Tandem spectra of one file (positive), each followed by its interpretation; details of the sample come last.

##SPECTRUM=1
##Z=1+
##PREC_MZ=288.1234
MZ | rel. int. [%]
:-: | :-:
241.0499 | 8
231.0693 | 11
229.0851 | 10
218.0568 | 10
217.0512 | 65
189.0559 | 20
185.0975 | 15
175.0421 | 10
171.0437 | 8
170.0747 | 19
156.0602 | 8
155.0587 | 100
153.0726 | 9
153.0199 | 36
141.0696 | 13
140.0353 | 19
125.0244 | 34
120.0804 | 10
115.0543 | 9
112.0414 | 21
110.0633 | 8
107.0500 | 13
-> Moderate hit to Pyrophen, COc1cc(C(Cc2ccccc2)NC(C)=O)oc(=O)c1; C16H17NO4 as [M+H]+. The formula is firmer than the structure. Retention time: 4.1 min.
Peak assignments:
229.0851 C14H13O3+ loss of C2H5NO
217.0512 C12H9O4+ loss of C4H9N
189.0559 C11H9O3+ loss of C5H9NO
185.0975 C13H13O+
153.0199 C7H5O4+
141.0696 C11H9+
140.0353 C6H6NO3+
125.0244 C6H5O3+
120.0804 C8H10N+
112.0414 C5H6NO2+

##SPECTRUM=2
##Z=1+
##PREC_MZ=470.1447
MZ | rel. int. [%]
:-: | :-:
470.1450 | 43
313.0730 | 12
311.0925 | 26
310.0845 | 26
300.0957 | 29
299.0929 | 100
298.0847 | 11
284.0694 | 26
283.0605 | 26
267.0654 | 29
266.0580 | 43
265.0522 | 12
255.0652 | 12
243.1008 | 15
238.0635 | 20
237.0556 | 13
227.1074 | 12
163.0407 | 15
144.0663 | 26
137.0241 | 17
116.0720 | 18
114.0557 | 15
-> Level 2: C24H23NO9 | [M+H]+ | OC1CC(C(=O)O)N(C(=O)COc2ccc3c(c2)OC(=Cc2ccc(OC)c(OC)c2)C3=O)C1 No standard was run, so an isomer is possible. Retention time: 4.3 min.
Peak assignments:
470.1450 precursor
313.0730 C17H13O6+
311.0925 C18H15O5+ (piece *COc1ccc2c(c1)OC(=Cc1ccc(OC)c(OC)c1)C2=O)
299.0929 C17H15O5+ (piece *Oc1ccc2c(c1)OC(=Cc1ccc(OC)c(OC)c1)C2=O)
283.0605 C16H11O5+
267.0654 C16H11O4+
265.0522 C16H9O4+
255.0652 C15H11O4+
243.1008 C15H15O3+
237.0556 C15H9O3+
227.1074 C15H15O2+
163.0407 C9H7O3+ caffeoyl acylium
144.0663 C6H10NO3+
137.0241 C7H5O3+
116.0720 C5H10NO2+
114.0557 C5H8NO2+

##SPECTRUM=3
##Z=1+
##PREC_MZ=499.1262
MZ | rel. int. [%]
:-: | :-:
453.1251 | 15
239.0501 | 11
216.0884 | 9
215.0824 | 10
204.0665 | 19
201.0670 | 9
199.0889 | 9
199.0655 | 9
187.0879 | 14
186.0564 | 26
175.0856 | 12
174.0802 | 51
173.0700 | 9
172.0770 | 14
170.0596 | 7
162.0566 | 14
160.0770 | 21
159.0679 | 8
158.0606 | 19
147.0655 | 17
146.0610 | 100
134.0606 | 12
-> The ion is C25H24ClN2O7+. Estimated probability 0.91. Retention time: 4.7 min.
Peak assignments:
453.1251 C24H22ClN2O5+ loss of CH2O2
216.0884 C9H14NO5+
204.0665 C11H10NO3+
199.0655 C9H12ClN2O+
186.0564 C11H8NO2+
173.0700 C10H9N2O+
172.0770 C11H10NO+
162.0566 C9H8NO2+
160.0770 C10H10NO+
159.0679 C7H12ClN2+
158.0606 C10H8NO+
146.0610 C9H8NO+
134.0606 C8H8NO+

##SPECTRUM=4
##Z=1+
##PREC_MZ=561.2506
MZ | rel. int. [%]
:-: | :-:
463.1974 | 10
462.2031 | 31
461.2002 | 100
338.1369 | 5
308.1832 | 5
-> [M+Na]+ of C26H39FN4O5S: CSCCC(NC(=O)OC(C)(C)C)C(=O)N1CCC(C(=O)NC(C)C(=O)NCc2ccc(F)cc2)CC1. Another ion of the same compound would help confirm this. Estimated probability 0.93. Retention time: 4.8 min.

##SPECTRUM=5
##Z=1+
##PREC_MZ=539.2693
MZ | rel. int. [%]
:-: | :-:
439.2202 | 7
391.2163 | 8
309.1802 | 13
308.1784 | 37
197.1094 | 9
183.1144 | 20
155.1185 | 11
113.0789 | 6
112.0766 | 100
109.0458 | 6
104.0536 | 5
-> C26H39FN4O5S, [M+H]+, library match (level 2). SMILES CSCCC(NC(=O)OC(C)(C)C)C(=O)N1CCC(C(=O)NC(C)C(=O)NCc2ccc(F)cc2)CC1. Retention time: 4.9 min.
Peak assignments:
155.1185 C8H15N2O+
112.0766 C6H10NO+
109.0458 C7H6F+ fluorobenzyl
104.0536 C4H10NS+

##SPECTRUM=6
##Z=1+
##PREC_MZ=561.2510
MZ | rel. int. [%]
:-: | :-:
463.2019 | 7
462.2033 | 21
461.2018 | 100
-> [M+Na]+ of C26H39FN4O5S: CSCCC(NC(=O)OC(C)(C)C)C(=O)N1CCC(C(=O)NC(C)C(=O)NCc2ccc(F)cc2)CC1. Another ion of the same compound would help confirm this. Estimated probability 0.93. Retention time: 4.9 min.

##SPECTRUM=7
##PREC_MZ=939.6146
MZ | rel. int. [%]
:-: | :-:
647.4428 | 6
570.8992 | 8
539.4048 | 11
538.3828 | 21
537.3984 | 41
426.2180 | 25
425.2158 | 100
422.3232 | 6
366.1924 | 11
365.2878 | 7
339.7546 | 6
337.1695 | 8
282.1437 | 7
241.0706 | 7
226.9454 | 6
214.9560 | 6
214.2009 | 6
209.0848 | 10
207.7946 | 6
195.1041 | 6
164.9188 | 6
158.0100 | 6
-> Unknown. Retention time: 6.7 min.

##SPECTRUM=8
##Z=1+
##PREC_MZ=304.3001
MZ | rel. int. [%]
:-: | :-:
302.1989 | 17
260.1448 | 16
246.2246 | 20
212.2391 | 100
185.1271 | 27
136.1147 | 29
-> The ion is C21H38N+. Estimated probability 0.97. Retention time: 8.2 min.
Peak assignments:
246.2246 C17H28N+ loss of C4H10
212.2391 C14H30N+ loss of C7H8

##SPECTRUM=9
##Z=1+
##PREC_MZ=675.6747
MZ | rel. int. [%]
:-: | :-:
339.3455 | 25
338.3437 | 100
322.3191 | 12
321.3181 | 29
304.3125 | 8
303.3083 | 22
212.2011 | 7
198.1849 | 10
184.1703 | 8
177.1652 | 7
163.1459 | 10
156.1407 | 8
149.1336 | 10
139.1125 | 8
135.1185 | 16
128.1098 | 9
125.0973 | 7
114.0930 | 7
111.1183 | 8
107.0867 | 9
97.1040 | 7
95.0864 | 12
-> The ion is C44H87N2O2+. Estimated probability 0.99. Retention time: 8.3 min.
Peak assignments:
338.3437 C22H44NO+
321.3181 C22H41O+
303.3083 C22H39+
212.2011 C13H26NO+
198.1849 C12H24NO+
184.1703 C11H22NO+
177.1652 C13H21+
163.1459 C7H19N2O2+
149.1336 C11H17+
139.1125 C9H15O+
135.1185 C10H15+
125.0973 C8H13O+
114.0930 C6H12NO+
111.1183 C8H15+
107.0867 C8H11+
95.0864 C7H11+

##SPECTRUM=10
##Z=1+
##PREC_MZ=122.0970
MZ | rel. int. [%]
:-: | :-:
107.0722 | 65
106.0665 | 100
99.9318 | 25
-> C8H12N+; most likely C8H11N as [M+H]+. No structure assigned. Estimated probability 0.93. Retention time: 8.3 min.
Peak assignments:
106.0665 C7H8N+ loss of CH4
Structure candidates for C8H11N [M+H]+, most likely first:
N,N-Dimethylaniline, CN(C)c1ccccc1, p=0.48
2,4,6-Trimethylpyridine, Cc1cc(C)nc(C)c1, p=0.11
2-Ethyl-5-methylpyridine, CCc1ccc(C)cn1, p=0.03
something else, p=0.38

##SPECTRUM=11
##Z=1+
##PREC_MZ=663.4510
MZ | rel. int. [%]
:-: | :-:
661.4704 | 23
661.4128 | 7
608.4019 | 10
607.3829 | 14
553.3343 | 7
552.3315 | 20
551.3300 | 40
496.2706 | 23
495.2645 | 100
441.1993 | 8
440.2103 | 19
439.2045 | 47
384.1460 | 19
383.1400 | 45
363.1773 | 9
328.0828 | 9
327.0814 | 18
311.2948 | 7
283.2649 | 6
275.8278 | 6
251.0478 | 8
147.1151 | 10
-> The ion is C42H64O4P+. Estimated probability 0.99. Retention time: 8.4 min.
Peak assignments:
551.3300 C34H48O4P+
495.2645 C30H40O4P+
439.2045 C26H32O4P+
383.1400 C22H24O4P+

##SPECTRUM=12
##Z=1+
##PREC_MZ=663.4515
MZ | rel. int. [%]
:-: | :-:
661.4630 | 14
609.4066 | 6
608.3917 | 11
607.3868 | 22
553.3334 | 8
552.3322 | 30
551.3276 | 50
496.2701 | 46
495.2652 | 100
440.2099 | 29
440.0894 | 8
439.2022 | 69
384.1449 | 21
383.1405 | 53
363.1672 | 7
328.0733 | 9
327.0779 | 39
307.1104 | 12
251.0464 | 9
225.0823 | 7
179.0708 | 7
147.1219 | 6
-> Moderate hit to Tris(2,4-di-tert-butylphenyl)phosphate, c1cc(C(C)(C)C)cc(C(C)(C)C)c1OP(=O)(Oc1ccc(C(C)(C)C)cc1C(C)(C)C)Oc1ccc(C(C)(C)C)cc1C(C)(C)C; C42H63O4P as [M+H]+. The formula is firmer than the structure. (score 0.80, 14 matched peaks). Retention time: 8.5 min.
Peak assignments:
607.3868 C38H56O4P+ loss of C4H8
551.3276 C34H48O4P+
495.2652 C30H40O4P+
439.2022 C26H32O4P+
383.1405 C22H24O4P+

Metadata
Acquired on: maXis
Preparation in this study: Compounds diluted from 10 mM DMSO stock to 10 µM in methanol; Kinetex C18 column, 7 min water-acetonitrile gradient with 0.1% formic acid; maXis qTOF, positive ESI, data-dependent MS/MS.
Study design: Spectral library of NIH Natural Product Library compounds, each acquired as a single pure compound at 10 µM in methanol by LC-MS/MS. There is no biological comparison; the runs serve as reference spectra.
Material: natural product library compound MLS001141329
Run type: standard
Method: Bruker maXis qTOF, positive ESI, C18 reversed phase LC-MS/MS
Data set: NIH Natural Products Library
